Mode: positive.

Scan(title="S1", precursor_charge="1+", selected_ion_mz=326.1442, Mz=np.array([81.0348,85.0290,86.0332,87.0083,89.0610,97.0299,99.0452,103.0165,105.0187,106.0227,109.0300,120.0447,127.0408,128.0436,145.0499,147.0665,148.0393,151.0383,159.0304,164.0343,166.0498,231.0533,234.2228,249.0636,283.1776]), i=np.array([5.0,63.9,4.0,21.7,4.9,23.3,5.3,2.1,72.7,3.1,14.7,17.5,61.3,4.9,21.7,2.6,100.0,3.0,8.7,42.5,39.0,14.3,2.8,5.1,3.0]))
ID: Composition C12H24NO9+; not identified further. Estimated probability 0.93. It comes off at 68 s.
Fragment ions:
- 85.0290 = C4H5O2+
- 87.0083 = C3H3O3+
- 99.0452 = C5H7O2+
- 105.0187 = C3H5O4+
- 145.0499 = C6H9O4+ (loss of C6H15NO5)
- 164.0343 = C8H6NO3+ (loss of C4H18O6)
- 166.0498 = C8H8NO3+ (loss of C4H16O6)

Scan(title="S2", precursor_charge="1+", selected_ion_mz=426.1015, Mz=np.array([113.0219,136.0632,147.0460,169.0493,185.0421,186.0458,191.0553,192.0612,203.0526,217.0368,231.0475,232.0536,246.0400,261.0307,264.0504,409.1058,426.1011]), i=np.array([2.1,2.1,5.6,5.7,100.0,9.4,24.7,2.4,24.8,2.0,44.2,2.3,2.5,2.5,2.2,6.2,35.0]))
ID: Ion C16H21NNaO11+, likely [M+Na]+ of C16H21NO11; structure open. Estimated probability 0.96. It comes off at 68 s.
Candidates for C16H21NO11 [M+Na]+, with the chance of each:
- COc1ccc2c(c1OC)OC(OC1OC(CO)C(O)C(O)C1O)C(=O)N2O 0.46
- COc1ccc2c(c1)OC(O)(C1(O)C(O)OC(CO)C(O)C1O)C(=O)N2OC 0.05
- COc1cc2c(cc1OC)N(O)C(=O)C(OC1OC(CO)C(O)C(O)C1O)O2 (in silico) 0.04
- COc1c(CO)ccc2c1OC(OC1OC(CO)C(O)C(O)C1O)C(=O)N2O 0.04
- none of these 0.41
Fragment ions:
- 169.0493 = C8H9O4+
- 185.0421 = C6H10NaO5+
- 191.0553 = C7H11O6+
- 203.0526 = C6H12NaO6+
- 231.0475 = C7H12NaO7+ (loss of C9H9NO4)
- 426.1011 = C16H21NNaO11+ precursor

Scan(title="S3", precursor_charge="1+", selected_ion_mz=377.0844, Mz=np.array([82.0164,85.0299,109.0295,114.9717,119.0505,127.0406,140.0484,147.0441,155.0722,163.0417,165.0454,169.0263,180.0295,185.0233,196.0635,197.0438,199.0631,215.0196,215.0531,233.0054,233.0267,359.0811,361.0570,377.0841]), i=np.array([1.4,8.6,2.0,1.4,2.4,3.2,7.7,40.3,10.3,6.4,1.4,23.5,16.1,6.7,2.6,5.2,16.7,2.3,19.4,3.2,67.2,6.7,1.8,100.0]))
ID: [M+Na]+ of C16H18O9: Chlorogenic Acid, O=C(C=Cc1ccc(O)c(O)c1)OC1CC(O)(C(=O)O)CC(O)C1O, or an isomer much like it. Class: Organooxygen compounds. Estimated probability 0.98. It comes off at 68 s.
Candidates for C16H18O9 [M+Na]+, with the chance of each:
- Chlorogenic Acid, O=C(C=Cc1ccc(O)c(O)c1)OC1CC(O)(C(=O)O)CC(O)C1O 0.45
- Cryptochlorogenic acid, O=C(C=Cc1ccc(O)c(O)c1)OC1C(O)CC(O)(C(=O)O)CC1O 0.14
- 1-Caffeoylquinic acid, O=C(C=Cc1ccc(O)c(O)c1)OC1(C(=O)O)CC(O)C(O)C(O)C1 0.10
- O=C(C=Cc1ccc(O)c(O)c1)OC1CC(O)C(C(=O)O)C(O)C1O 0.07
- O=COC1(O)CC(O)C(OC(=O)C=Cc2ccc(O)c(O)c2)C(O)C1 0.04
- none of these 0.20
Fragment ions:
- 147.0441 = C9H7O2+
- 169.0263 = C9H6NaO2+
- 215.0531 = C7H12NaO6+ (loss of C9H6O3)
- 233.0054 = C9H6NaO6+ (loss of C7H12O3)
- 233.0267 = C6H10NaO8+ (loss of C10H8O)
- 377.0841 = C16H18NaO9+ precursor

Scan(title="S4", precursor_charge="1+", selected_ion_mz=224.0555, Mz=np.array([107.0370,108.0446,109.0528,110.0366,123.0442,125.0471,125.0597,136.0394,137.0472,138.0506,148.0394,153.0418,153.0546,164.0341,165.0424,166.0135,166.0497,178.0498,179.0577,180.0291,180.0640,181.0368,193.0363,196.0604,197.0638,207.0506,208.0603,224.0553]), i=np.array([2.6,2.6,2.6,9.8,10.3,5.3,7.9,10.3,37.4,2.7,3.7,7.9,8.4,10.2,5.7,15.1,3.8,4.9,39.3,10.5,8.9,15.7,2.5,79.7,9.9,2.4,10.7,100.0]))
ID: Composition C10H10NO5+; not identified further. Estimated probability 1.00. It comes off at 69 s.
Fragment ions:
- 110.0366 = C6H6O2+•
- 123.0442 = C7H7O2+ (loss of C3H3NO3)
- 125.0597 = C7H9O2+ (loss of C3HNO3)
- 136.0394 = C7H6NO2+ (loss of C3H4O3)
- 137.0472 = C7H7NO2+•
- 148.0394 = C8H6NO2+ (loss of C2H4O3)
- 153.0546 = C8H9O3+ (loss of C2HNO2)
- 164.0341 = C8H6NO3+ (loss of C2H4O2)
- 166.0135 = C7H4NO4+ (loss of C3H6O)
- 166.0497 = C8H8NO3+ (loss of C2H2O2)
- 178.0498 = C9H8NO3+ (loss of CH2O2)
- 179.0577 = C9H9NO3+•
- 180.0291 = C8H6NO4+ (loss of C2H4O)
- 181.0368 = C8H7NO4+•
- 196.0604 = C9H10NO4+ (loss of CO)
- 224.0553 = C10H10NO5+ precursor

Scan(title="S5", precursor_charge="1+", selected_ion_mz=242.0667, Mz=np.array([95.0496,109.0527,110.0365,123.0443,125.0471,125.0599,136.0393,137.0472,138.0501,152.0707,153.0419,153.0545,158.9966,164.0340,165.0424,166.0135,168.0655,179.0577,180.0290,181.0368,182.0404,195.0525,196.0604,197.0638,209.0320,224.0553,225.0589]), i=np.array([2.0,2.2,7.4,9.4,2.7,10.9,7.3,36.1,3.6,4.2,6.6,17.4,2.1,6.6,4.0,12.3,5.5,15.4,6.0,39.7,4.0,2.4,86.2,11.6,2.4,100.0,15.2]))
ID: Composition C10H12NO6+; not identified further. Estimated probability 1.00. It comes off at 71 s.
Fragment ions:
- 123.0443 = C7H7O2+ (loss of C3H5NO4)
- 125.0599 = C7H9O2+ (loss of C3H3NO4)
- 136.0393 = C7H6NO2+ (loss of C3H6O4)
- 137.0472 = C7H7NO2+•
- 152.0707 = C8H10NO2+ (loss of C2H2O4)
- 153.0545 = C8H9O3+ (loss of C2H3NO3)
- 164.0340 = C8H6NO3+ (loss of C2H6O3)
- 166.0135 = C7H4NO4+ (loss of C3H8O2)
- 168.0655 = C8H10NO3+ (loss of C2H2O3)
- 179.0577 = C9H9NO3+•
- 180.0290 = C8H6NO4+ (loss of C2H6O2)
- 181.0368 = C8H7NO4+•
- 196.0604 = C9H10NO4+ (loss of CH2O2)
- 224.0553 = C10H10NO5+ (loss of H2O)

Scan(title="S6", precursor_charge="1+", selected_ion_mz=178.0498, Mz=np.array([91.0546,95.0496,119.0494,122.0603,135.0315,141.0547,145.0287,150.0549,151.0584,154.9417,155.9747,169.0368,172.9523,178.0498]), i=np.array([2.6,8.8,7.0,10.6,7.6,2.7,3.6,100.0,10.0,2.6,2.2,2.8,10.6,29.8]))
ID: Composition C9H8NO3+; not identified further. Estimated probability 1.00. It comes off at 72 s.
Fragment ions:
- 95.0496 = C6H7O+ (loss of C3HNO2)
- 119.0494 = C8H7O+ (loss of CHNO2)
- 122.0603 = C7H8NO+ (loss of C2O2)
- 150.0549 = C8H8NO2+ (loss of CO)
- 178.0498 = C9H8NO3+ precursor

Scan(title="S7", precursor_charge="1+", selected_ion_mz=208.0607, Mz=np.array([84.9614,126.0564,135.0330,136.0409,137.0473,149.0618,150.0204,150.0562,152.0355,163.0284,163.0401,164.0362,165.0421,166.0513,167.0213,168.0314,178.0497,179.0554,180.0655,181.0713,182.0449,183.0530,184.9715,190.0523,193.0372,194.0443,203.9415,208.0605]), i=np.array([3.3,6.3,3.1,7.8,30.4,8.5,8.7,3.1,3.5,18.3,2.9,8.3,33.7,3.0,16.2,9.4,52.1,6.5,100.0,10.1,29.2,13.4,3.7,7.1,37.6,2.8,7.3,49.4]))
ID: Composition C10H10NO4+; not identified further. Possibly formed in the source. Estimated probability 1.00. It comes off at 73 s.
Fragment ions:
- 137.0473 = C7H7NO2+•
- 165.0421 = C8H7NO3+•
- 167.0213 = C7H5NO4+•
- 178.0497 = C9H8NO3+ (loss of CH2O)
- 180.0655 = C9H10NO3+ (loss of CO)
- 182.0449 = C8H8NO4+ (loss of C2H2)
- 183.0530 = C8H9NO4+•
- 193.0372 = C9H7NO4+•
- 208.0605 = C10H10NO4+ precursor

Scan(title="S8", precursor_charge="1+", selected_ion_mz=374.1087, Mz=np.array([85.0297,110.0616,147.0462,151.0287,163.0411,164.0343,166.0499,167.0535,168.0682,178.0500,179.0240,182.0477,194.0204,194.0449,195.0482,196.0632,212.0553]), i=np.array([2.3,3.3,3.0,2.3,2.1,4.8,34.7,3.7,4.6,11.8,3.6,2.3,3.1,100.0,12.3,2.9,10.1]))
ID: [M+H]+ of C15H19NO10: DIMBOA + O-Hex, COc1ccc2c(c1)OC(OC1OC(CO)C(O)C(O)C1O)C(=O)N2O, or an isomer much like it. Class: Organooxygen compounds. Estimated probability 0.94. It comes off at 74 s.
Candidates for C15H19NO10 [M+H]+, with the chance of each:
- DIMBOA + O-Hex, COc1ccc2c(c1)OC(OC1OC(CO)C(O)C(O)C1O)C(=O)N2O 0.94
- none of these 0.06
Fragment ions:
- 164.0343 = C8H6NO3+
- 166.0499 = C8H8NO3+
- 178.0500 = C9H8NO3+ (loss of C6H12O7)
- 194.0449 = C9H8NO4+ (loss of C6H12O6)
- 212.0553 = C9H10NO5+ (loss of C6H10O5)

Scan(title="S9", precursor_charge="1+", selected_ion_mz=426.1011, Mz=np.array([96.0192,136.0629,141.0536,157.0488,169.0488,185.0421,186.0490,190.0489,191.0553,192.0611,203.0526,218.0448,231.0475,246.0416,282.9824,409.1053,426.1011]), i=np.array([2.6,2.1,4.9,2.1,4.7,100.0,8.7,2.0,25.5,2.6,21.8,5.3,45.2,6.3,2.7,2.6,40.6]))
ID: Ion C16H21NNaO11+, likely [M+Na]+ of C16H21NO11; structure open. Class: Organooxygen compounds. Estimated probability 0.96. It comes off at 74 s.
Candidates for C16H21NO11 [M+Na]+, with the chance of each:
- COc1ccc2c(c1OC)OC(OC1OC(CO)C(O)C(O)C1O)C(=O)N2O 0.46
- COc1ccc2c(c1)OC(O)(C1(O)C(O)OC(CO)C(O)C1O)C(=O)N2OC 0.05
- COc1cc2c(cc1OC)N(O)C(=O)C(OC1OC(CO)C(O)C(O)C1O)O2 (in silico) 0.04
- COc1c(CO)ccc2c1OC(OC1OC(CO)C(O)C(O)C1O)C(=O)N2O 0.04
- none of these 0.41
Fragment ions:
- 185.0421 = C6H10NaO5+
- 191.0553 = C7H11O6+
- 203.0526 = C6H12NaO6+
- 218.0448 = C11H8NO4+
- 231.0475 = C7H12NaO7+ (loss of C9H9NO4)
- 426.1011 = C16H21NNaO11+ precursor

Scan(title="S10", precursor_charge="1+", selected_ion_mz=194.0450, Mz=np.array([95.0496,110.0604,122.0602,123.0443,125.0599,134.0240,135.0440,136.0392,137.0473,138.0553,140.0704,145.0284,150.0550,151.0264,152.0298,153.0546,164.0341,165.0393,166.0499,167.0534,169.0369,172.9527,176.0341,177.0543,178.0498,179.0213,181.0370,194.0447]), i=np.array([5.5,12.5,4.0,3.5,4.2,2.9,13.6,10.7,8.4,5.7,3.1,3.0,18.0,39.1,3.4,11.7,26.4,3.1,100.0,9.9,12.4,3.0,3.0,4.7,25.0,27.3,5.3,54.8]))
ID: Composition C9H8NO4+; not identified further. Estimated probability 1.00. It comes off at 74 s.
Fragment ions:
- 95.0496 = C6H7O+ (loss of C3HNO3)
- 110.0604 = C6H8NO+ (loss of C3O3)
- 135.0440 = C8H7O2+ (loss of CHNO2)
- 136.0392 = C7H6NO2+ (loss of C2H2O2)
- 138.0553 = C7H8NO2+ (loss of C2O2)
- 150.0550 = C8H8NO2+ (loss of CO2)
- 151.0264 = C7H5NO3+•
- 164.0341 = C8H6NO3+ (loss of CH2O)
- 166.0499 = C8H8NO3+ (loss of CO)
- 169.0369 = C7H7NO4+•
- 179.0213 = C8H5NO4+•
- 194.0447 = C9H8NO4+ precursor

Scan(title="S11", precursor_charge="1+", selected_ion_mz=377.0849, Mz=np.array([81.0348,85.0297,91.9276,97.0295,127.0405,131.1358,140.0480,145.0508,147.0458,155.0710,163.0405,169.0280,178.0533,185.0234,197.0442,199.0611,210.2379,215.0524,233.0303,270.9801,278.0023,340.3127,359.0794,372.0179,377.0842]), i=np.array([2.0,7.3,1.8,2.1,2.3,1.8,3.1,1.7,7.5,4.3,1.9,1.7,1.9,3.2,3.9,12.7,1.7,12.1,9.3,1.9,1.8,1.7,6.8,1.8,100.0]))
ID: [M+Na]+ of C16H18O9: Chlorogenic Acid, O=C(C=Cc1ccc(O)c(O)c1)OC1CC(O)(C(=O)O)CC(O)C1O, or an isomer much like it. Estimated probability 0.97. It comes off at 74 s.
Candidates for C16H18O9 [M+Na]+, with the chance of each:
- Chlorogenic Acid, O=C(C=Cc1ccc(O)c(O)c1)OC1CC(O)(C(=O)O)CC(O)C1O 0.45
- Cryptochlorogenic acid, O=C(C=Cc1ccc(O)c(O)c1)OC1C(O)CC(O)(C(=O)O)CC1O 0.14
- 1-Caffeoylquinic acid, O=C(C=Cc1ccc(O)c(O)c1)OC1(C(=O)O)CC(O)C(O)C(O)C1 0.10
- O=C(C=Cc1ccc(O)c(O)c1)OC1CC(O)C(C(=O)O)C(O)C1O 0.07
- O=COC1(O)CC(O)C(OC(=O)C=Cc2ccc(O)c(O)c2)C(O)C1 0.04
- none of these 0.20
Fragment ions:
- 97.0295 = C5H5O2+
- 140.0480 = C7H8O3+•
- 145.0508 = C6H9O4+
- 155.0710 = C8H11O3+
- 197.0442 = C9H9O5+ (loss of C7H9NaO4)
- 199.0611 = C9H11O5+ (loss of C7H7NaO4)
- 215.0524 = C7H12NaO6+ (loss of C9H6O3)
- 233.0303 = C8H9O8+ (loss of C8H9NaO)
- 377.0842 = C16H18NaO9+ precursor

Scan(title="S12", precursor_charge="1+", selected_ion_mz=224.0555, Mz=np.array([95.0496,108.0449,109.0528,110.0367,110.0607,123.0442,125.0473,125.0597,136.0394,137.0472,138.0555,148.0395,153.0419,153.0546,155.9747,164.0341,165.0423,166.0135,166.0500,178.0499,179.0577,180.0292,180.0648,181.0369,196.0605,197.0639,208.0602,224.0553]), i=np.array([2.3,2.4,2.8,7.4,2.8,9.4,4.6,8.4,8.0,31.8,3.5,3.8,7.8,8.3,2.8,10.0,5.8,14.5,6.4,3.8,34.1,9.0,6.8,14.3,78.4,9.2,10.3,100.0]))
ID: Composition C10H10NO5+; not identified further. Estimated probability 1.00. It comes off at 75 s.
Fragment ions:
- 123.0442 = C7H7O2+ (loss of C3H3NO3)
- 125.0597 = C7H9O2+ (loss of C3HNO3)
- 136.0394 = C7H6NO2+ (loss of C3H4O3)
- 137.0472 = C7H7NO2+•
- 138.0555 = C7H8NO2+ (loss of C3H2O3)
- 148.0395 = C8H6NO2+ (loss of C2H4O3)
- 153.0546 = C8H9O3+ (loss of C2HNO2)
- 164.0341 = C8H6NO3+ (loss of C2H4O2)
- 166.0135 = C7H4NO4+ (loss of C3H6O)
- 166.0500 = C8H8NO3+ (loss of C2H2O2)
- 178.0499 = C9H8NO3+ (loss of CH2O2)
- 179.0577 = C9H9NO3+•
- 180.0292 = C8H6NO4+ (loss of C2H4O)
- 181.0369 = C8H7NO4+•
- 196.0605 = C9H10NO4+ (loss of CO)
- 224.0553 = C10H10NO5+ precursor

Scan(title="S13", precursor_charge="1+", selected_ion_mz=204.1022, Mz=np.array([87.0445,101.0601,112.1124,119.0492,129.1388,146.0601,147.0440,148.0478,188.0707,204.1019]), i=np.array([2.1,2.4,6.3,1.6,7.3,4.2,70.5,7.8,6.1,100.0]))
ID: Composition C12H14NO2+; not identified further. Estimated probability 0.99. It comes off at 75 s.
Fragment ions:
- 146.0601 = C9H8NO+ (loss of C3H6O)
- 147.0440 = C9H7O2+ (loss of C3H7N)
- 188.0707 = C11H10NO2+ (loss of CH4)
- 204.1019 = C12H14NO2+ precursor

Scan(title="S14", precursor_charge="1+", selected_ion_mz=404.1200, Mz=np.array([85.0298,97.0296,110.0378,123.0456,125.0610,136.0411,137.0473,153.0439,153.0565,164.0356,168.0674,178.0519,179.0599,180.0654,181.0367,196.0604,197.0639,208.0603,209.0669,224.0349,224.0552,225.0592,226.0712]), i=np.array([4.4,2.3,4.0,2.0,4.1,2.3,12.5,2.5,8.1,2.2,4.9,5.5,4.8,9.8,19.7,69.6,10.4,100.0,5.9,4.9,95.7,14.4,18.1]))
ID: Ion C16H22NO11+, likely [M+H]+ of C16H21NO11; structure open. Estimated probability 0.94. It comes off at 75 s.
Candidates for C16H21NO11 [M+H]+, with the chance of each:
- COc1ccc2c(c1OC)OC(OC1OC(CO)C(O)C(O)C1O)C(=O)N2O 0.46
- COc1cc2c(cc1OC)N(O)C(=O)C(OC1OC(CO)C(O)C(O)C1O)O2 (in silico) 0.03
- none of these 0.51
Fragment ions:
- 125.0610 = C7H9O2+
- 137.0473 = C7H7NO2+•
- 180.0654 = C9H10NO3+
- 181.0367 = C8H7NO4+•
- 196.0604 = C9H10NO4+
- 208.0603 = C10H10NO4+ (loss of C6H12O7)
- 209.0669 = C7H13O7+ (loss of C9H9NO4)
- 224.0552 = C10H10NO5+ (loss of C6H12O6)
- 226.0712 = C10H12NO5+ (loss of C6H10O6)

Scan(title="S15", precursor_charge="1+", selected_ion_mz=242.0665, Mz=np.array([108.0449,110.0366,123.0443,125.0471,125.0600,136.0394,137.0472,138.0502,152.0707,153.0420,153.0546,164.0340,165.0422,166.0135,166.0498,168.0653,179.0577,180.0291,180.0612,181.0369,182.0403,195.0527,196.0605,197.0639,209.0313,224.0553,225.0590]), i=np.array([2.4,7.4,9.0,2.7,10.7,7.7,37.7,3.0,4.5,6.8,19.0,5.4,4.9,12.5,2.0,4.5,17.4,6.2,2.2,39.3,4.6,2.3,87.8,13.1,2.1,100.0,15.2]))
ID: Composition C10H12NO6+; not identified further. Estimated probability 1.00. It comes off at 77 s.
Fragment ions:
- 123.0443 = C7H7O2+ (loss of C3H5NO4)
- 125.0600 = C7H9O2+ (loss of C3H3NO4)
- 136.0394 = C7H6NO2+ (loss of C3H6O4)
- 137.0472 = C7H7NO2+•
- 152.0707 = C8H10NO2+ (loss of C2H2O4)
- 153.0546 = C8H9O3+ (loss of C2H3NO3)
- 164.0340 = C8H6NO3+ (loss of C2H6O3)
- 166.0135 = C7H4NO4+ (loss of C3H8O2)
- 168.0653 = C8H10NO3+ (loss of C2H2O3)
- 179.0577 = C9H9NO3+•
- 180.0291 = C8H6NO4+ (loss of C2H6O2)
- 181.0369 = C8H7NO4+•
- 196.0605 = C9H10NO4+ (loss of CH2O2)
- 224.0553 = C10H10NO5+ (loss of H2O)

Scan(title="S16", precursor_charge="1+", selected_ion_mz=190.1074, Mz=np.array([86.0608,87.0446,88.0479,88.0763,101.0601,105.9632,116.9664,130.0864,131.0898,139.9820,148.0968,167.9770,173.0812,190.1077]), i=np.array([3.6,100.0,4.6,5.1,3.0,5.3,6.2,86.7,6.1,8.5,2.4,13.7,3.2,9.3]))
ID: Composition C8H16NO4+; not identified further. Estimated probability 1.00. It comes off at 77 s.
Fragment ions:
- 87.0446 = C4H7O2+ (loss of C4H9NO2)
- 88.0763 = C4H10NO+ (loss of C4H6O3)
- 130.0864 = C6H12NO2+ (loss of C2H4O2)
- 190.1077 = C8H16NO4+ precursor

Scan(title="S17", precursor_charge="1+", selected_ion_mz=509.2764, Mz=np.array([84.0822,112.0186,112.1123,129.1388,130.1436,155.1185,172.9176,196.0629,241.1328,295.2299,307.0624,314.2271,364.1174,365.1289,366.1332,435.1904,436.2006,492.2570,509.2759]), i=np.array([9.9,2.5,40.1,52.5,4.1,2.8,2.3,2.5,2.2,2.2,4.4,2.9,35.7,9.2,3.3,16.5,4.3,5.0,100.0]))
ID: Ion C28H37N4O5+, likely [M+H]+ of C28H36N4O5; structure open. Estimated probability 0.97. It comes off at 78 s.
Fragment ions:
- 112.1123 = C7H14N+
- 129.1388 = C7H17N2+
- 155.1185 = C8H15N2O+
- 435.1904 = C25H27N2O5+ (loss of C3H10N2)
- 509.2759 = C28H37N4O5+ precursor

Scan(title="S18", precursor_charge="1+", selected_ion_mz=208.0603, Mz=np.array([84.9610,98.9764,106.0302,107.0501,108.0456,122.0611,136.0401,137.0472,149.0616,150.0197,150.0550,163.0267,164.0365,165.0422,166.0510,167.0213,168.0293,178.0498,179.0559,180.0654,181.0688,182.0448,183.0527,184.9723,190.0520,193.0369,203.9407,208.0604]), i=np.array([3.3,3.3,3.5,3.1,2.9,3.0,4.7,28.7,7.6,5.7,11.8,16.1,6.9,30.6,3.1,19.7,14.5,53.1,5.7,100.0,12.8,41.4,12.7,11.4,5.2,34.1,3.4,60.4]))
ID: Composition C10H10NO4+; not identified further. Possibly formed in the source. Estimated probability 0.98. It comes off at 79 s.
Fragment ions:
- 136.0401 = C7H6NO2+ (loss of C3H4O2)
- 137.0472 = C7H7NO2+•
- 150.0197 = C7H4NO3+ (loss of C3H6O)
- 150.0550 = C8H8NO2+ (loss of C2H2O2)
- 163.0267 = C8H5NO3+•
- 165.0422 = C8H7NO3+•
- 167.0213 = C7H5NO4+•
- 168.0293 = C7H6NO4+ (loss of C3H4)
- 178.0498 = C9H8NO3+ (loss of CH2O)
- 180.0654 = C9H10NO3+ (loss of CO)
- 182.0448 = C8H8NO4+ (loss of C2H2)
- 183.0527 = C8H9NO4+•
- 193.0369 = C9H7NO4+•
- 208.0604 = C10H10NO4+ precursor

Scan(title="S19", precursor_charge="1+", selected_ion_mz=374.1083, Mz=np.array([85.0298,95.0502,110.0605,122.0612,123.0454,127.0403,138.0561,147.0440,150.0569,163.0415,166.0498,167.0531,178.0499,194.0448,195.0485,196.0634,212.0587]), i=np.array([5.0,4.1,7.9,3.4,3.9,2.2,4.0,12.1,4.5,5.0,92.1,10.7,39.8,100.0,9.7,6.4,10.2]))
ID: [M+H]+ of C15H19NO10. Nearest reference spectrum DIMBOA + O-Hex, COc1ccc2c(c1)OC(OC1OC(CO)C(O)C(O)C1O)C(=O)N2O; the fit is partial, so an isomer is as likely. It comes off at 80 s.
Fragment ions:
- 95.0502 = C6H7O+
- 110.0605 = C6H8NO+
- 122.0612 = C7H8NO+
- 138.0561 = C7H8NO2+
- 166.0498 = C8H8NO3+
- 178.0499 = C9H8NO3+ (loss of C6H12O7)
- 194.0448 = C9H8NO4+ (loss of C6H12O6)

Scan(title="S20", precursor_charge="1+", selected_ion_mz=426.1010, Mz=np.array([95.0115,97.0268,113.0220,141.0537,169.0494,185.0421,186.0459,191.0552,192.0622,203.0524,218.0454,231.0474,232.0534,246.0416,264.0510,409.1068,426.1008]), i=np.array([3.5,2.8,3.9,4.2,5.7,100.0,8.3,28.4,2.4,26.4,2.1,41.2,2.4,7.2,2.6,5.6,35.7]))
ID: Ion C16H21NNaO11+, likely [M+Na]+ of C16H21NO11; structure open. Estimated probability 0.96. It comes off at 80 s.
Candidates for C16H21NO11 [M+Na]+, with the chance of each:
- COc1ccc2c(c1OC)OC(OC1OC(CO)C(O)C(O)C1O)C(=O)N2O 0.46
- COc1ccc2c(c1)OC(O)(C1(O)C(O)OC(CO)C(O)C1O)C(=O)N2OC 0.05
- COc1cc2c(cc1OC)N(O)C(=O)C(OC1OC(CO)C(O)C(O)C1O)O2 (in silico) 0.04
- COc1c(CO)ccc2c1OC(OC1OC(CO)C(O)C(O)C1O)C(=O)N2O 0.04
- none of these 0.41
Fragment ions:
- 169.0494 = C8H9O4+
- 185.0421 = C6H10NaO5+
- 191.0552 = C7H11O6+
- 203.0524 = C6H12NaO6+
- 231.0474 = C7H12NaO7+ (loss of C9H9NO4)
- 426.1008 = C16H21NNaO11+ precursor

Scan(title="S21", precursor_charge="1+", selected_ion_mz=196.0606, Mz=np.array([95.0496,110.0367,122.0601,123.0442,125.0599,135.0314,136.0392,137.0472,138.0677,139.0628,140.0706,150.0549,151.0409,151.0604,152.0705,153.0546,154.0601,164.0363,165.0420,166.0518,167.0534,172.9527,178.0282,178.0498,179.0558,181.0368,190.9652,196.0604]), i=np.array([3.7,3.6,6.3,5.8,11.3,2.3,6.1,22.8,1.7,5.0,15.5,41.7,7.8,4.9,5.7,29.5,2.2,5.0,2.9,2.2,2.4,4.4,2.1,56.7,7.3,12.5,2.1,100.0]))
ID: Composition C9H10NO4+; not identified further. Estimated probability 1.00. It comes off at 80 s.
Fragment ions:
- 95.0496 = C6H7O+ (loss of C3H3NO3)
- 122.0601 = C7H8NO+ (loss of C2H2O3)
- 123.0442 = C7H7O2+ (loss of C2H3NO2)
- 125.0599 = C7H9O2+ (loss of C2HNO2)
- 136.0392 = C7H6NO2+ (loss of C2H4O2)
- 137.0472 = C7H7NO2+•
- 140.0706 = C7H10NO2+ (loss of C2O2)
- 150.0549 = C8H8NO2+ (loss of CH2O2)
- 152.0705 = C8H10NO2+ (loss of CO2)
- 153.0546 = C8H9O3+ (loss of HNCO)
- 178.0498 = C9H8NO3+ (loss of H2O)
- 181.0368 = C8H7NO4+•
- 196.0604 = C9H10NO4+ precursor

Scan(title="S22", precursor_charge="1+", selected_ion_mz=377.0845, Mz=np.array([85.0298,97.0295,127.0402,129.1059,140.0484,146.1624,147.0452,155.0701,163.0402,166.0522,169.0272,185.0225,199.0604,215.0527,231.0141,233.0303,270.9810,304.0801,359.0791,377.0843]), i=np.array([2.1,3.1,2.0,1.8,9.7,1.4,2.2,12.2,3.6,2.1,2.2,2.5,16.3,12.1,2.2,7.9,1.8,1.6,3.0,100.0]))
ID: [M+Na]+ of C16H18O9: Chlorogenic Acid, O=C(C=Cc1ccc(O)c(O)c1)OC1CC(O)(C(=O)O)CC(O)C1O, or an isomer much like it. Estimated probability 0.97. It comes off at 80 s.
Candidates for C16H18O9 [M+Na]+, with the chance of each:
- Chlorogenic Acid, O=C(C=Cc1ccc(O)c(O)c1)OC1CC(O)(C(=O)O)CC(O)C1O 0.28
- Cryptochlorogenic acid, O=C(C=Cc1ccc(O)c(O)c1)OC1C(O)CC(O)(C(=O)O)CC1O 0.09
- 1-Caffeoylquinic acid, O=C(C=Cc1ccc(O)c(O)c1)OC1(C(=O)O)CC(O)C(O)C(O)C1 0.08
- none of these 0.55
Fragment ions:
- 97.0295 = C5H5O2+
- 127.0402 = C6H7O3+
- 147.0452 = C9H7O2+
- 155.0701 = C8H11O3+
- 163.0402 = C9H7O3+
- 169.0272 = C9H6NaO2+
- 199.0604 = C9H11O5+ (loss of C7H7NaO4)
- 215.0527 = C7H12NaO6+ (loss of C9H6O3)
- 231.0141 = C8H7O8+ (loss of C8H11NaO)
- 233.0303 = C8H9O8+ (loss of C8H9NaO)
- 377.0843 = C16H18NaO9+ precursor

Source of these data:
Organism: Zea mays
Mass spectrometer: Q-Exactive
Method: Q-Exactive LC-MS/MS
Health: infected
Study: 3D-Maize I
Repository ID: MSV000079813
